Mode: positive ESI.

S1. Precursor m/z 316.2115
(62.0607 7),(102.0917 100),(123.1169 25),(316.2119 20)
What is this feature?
Main product ions: 123.1169 C9H15+, 102.0917 C5H12NO+, 62.0607 C2H8NO+. C16H30NO5+; most likely C16H29NO5 as [M+H]+. No structure assigned. Likely class: Fatty Acyls. (p = 0.91). RT 5.9 min.
Structure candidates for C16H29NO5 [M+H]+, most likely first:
COC(=O)CCC(=O)OCCN1C(C)(C)CC(O)CC1(C)C, p=6%
CC1(C)CC(OC(=O)CCCC(=O)O)CC(C)(C)N1CCO (in silico), p=3%
COC(=O)CCC(=O)OC1CC(C)(C)N(CCO)C(C)(C)C1 (in silico), p=3%
other, p=88%

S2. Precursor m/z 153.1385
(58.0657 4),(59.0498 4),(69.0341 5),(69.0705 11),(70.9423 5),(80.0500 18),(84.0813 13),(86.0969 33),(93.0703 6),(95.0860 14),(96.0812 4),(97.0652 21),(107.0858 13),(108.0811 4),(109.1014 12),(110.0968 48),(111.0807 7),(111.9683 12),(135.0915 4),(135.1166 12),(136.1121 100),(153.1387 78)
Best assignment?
Fragment formulas: 136.1121 C9H14N+, 110.0968 C7H12N+. Composition C9H17N2+; not identified further. (p = 1.00). RT 5.8 min.

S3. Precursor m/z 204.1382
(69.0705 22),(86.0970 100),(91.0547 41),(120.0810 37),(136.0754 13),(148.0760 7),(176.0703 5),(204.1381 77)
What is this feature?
Composition C13H18NO+; not identified further. Likely class: Benzene and substituted derivatives. (p = 0.99). RT 5.8 min.

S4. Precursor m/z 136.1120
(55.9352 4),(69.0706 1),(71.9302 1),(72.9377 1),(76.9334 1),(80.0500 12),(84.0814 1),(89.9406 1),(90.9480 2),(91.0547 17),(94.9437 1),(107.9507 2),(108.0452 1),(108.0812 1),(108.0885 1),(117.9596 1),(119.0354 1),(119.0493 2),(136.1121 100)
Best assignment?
Composition C9H14N+; not identified further. (p = 1.00). RT 5.8 min.

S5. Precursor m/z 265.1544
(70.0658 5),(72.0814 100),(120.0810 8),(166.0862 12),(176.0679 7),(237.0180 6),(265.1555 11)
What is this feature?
Composition C14H21N2O3+; not identified further. Likely class: Carboxylic acids and derivatives. (p = 1.00). RT 5.9 min.

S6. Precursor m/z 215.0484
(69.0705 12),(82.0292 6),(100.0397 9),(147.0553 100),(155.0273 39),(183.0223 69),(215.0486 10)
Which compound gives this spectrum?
Assigned ions: 183.0223 C7H7N2O2S+, 155.0273 C6H7N2OS+, 147.0553 C8H7N2O+. C8H11N2O3S+; most likely C8H10N2O3S as [M+H]+. No structure assigned. (p = 0.94). RT 5.9 min.
Structure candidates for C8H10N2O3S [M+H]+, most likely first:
methyl 2-(2-methylsulfanyl-6-oxo-1H-pyrimidin-5-yl)acetate, COC(=O)Cc1cnc(SC)[nH]c1=O, p=10%
methyl 2-(4-methoxypyrimidin-2-yl)sulfanylacetate, COC(=O)CSc1nccc(OC)n1, p=3%
other, p=87%

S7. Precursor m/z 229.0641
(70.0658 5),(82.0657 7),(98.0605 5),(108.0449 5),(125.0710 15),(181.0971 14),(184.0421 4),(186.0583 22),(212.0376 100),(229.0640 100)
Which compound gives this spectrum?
Fragments: 212.0376 C9H10NO3S+, 186.0583 C8H12NO2S+, 181.0971 C9H13N2O2+, 125.0710 C6H9N2O+, 108.0449 C6H6NO+, 82.0657 C5H8N+. Composition C9H13N2O3S+; not identified further. Likely class: Carboxylic acids and derivatives. (p = 0.99). RT 5.8 min.

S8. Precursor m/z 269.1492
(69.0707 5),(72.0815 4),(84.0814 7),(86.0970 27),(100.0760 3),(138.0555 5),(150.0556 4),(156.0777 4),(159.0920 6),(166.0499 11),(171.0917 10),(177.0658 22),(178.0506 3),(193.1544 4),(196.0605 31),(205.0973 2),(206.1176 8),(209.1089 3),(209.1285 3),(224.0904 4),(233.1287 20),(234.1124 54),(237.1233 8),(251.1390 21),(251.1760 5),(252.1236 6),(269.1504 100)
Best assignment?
Assigned ions: 234.1124 C13H16NO3+, 196.0605 C9H10NO4+, 86.0970 C5H12N+. Composition C13H21N2O4+; not identified further. (p = 0.94). RT 5.9 min.

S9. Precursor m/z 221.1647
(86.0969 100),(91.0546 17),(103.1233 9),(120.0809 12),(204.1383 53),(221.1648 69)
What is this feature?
Assigned ions: 204.1383 C13H18NO+, 86.0969 C5H12N+. C13H21N2O+; most likely C13H20N2O as [M+H]+. No structure assigned. Likely class: Benzene and substituted derivatives. (p = 0.99). RT 5.7 min.
Structure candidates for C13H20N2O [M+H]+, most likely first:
N-(5-aminopentyl)-2-phenylacetamide, NCCCCCNC(=O)Cc1ccccc1 (in silico), p=23%
other, p=77%

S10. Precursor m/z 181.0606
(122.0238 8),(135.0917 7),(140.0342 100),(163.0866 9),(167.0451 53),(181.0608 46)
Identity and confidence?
Fragment formulas: 167.0451 C7H7N2O3+, 140.0342 C6H6NO3+, 122.0238 C6H4NO2+. Composition C8H9N2O3+; not identified further. Likely class: Pyridines and derivatives. (p = 1.00). RT 5.9 min.

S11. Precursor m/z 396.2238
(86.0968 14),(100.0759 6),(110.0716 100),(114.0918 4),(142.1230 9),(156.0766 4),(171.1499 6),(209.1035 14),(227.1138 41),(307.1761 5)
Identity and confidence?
Assigned ions: 227.1138 C9H15N4O3+, 209.1035 C9H13N4O2+, 110.0716 C5H8N3+. C18H30N5O5+; most likely C18H29N5O5 as [M+H]+. No structure assigned. Likely class: Polypeptides. (p = 0.97). RT 5.8 min.

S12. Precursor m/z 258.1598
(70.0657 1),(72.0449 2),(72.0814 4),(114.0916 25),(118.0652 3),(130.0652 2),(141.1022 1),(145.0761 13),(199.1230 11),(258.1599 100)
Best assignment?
Fragment formulas: 199.1230 C13H15N2+, 145.0761 C9H9N2+, 118.0652 C8H8N+, 114.0916 C6H12NO+, 72.0814 C4H10N+, 72.0449 C3H6NO+. Composition C15H20N3O+; not identified further. (p = 0.94). RT 5.9 min.

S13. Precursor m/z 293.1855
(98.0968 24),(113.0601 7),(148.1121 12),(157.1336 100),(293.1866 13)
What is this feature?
Main product ions: 157.1336 C8H17N2O+, 148.1121 C10H14N+, 113.0601 C6H9O2+, 98.0968 C6H12N+. Composition C16H25N2O3+; not identified further. (p = 1.00). RT 5.8 min.

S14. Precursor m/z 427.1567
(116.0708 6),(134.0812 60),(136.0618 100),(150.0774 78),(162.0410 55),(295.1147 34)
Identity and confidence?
Peaks explained: 295.1147 C10H19N2O8+, 134.0812 C5H12NO3+. C16H23N6O8+; most likely C16H22N6O8 as [M+H]+. No structure assigned. Likely class: Purine nucleosides. (p = 0.97). RT 5.8 min.
Structure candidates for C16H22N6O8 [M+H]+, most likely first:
COC(=O)C(NC(=O)Nc1ncnc2c1ncn2C1OC(CO)C(O)C1O)C(C)O (in silico), p=15%
CCC(O)C(NC(=O)Nc1ncnc2c1ncn2C1OC(CO)C(O)C1O)C(=O)O, p=6%
CC(O)C(C(=O)O)N(C)C(=O)Nc1ncnc2c1ncn2C1OC(CO)C(O)C1O (in silico), p=3%
other, p=76%

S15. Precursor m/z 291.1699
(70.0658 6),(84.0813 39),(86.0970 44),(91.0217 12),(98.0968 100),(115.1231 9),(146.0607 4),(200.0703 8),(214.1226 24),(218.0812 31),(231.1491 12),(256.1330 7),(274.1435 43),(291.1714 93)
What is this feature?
Peaks explained: 98.0968 C6H12N+, 86.0970 C5H12N+, 84.0813 C5H10N+. Composition C16H23N2O3+; not identified further. (p = 0.98). RT 5.8 min.

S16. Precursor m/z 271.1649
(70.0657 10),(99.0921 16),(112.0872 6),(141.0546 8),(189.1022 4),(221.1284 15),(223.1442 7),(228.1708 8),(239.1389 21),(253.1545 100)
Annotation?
Fragments: 253.1545 C13H21N2O3+, 239.1389 C12H19N2O3+, 221.1284 C12H17N2O2+, 99.0921 C5H11N2+. C13H23N2O4+; most likely C13H22N2O4 as [M+H]+. No structure assigned. (p = 0.94). RT 5.8 min.

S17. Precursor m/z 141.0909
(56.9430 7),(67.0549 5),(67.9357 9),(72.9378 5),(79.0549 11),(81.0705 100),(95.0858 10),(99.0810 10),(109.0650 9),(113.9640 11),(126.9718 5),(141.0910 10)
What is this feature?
Peaks explained: 81.0705 C6H9+, 79.0549 C6H7+. Composition C8H13O2+; not identified further. (p = 1.00). RT 5.9 min.

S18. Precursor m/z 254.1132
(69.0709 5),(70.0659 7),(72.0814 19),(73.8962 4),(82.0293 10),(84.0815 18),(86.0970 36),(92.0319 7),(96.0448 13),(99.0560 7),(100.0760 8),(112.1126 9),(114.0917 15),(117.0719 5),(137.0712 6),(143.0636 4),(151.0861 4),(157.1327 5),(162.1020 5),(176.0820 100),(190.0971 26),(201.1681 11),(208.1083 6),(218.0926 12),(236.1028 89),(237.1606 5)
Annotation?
Main product ions: 236.1028 C11H14N3O3+, 176.0820 C9H10N3O+. Composition C11H16N3O4+; not identified further. (p = 0.98). RT 5.9 min.

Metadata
Organism or sample type: Caenorhabditis elegans
Mass spectrometer: Q Exactive HF
Study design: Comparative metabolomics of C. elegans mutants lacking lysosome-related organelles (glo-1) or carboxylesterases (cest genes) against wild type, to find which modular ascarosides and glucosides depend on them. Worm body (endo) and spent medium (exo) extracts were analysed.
Genotype: wild type (N2)
Material: spent medium (exo-metabolome)
Method: MS2 acquisition: top5
Title: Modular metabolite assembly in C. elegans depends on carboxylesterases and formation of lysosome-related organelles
Keywords: metabolomics, C. elegans, carboxylesterase, biosynthesis, Lysosome related organelles, Gut granules
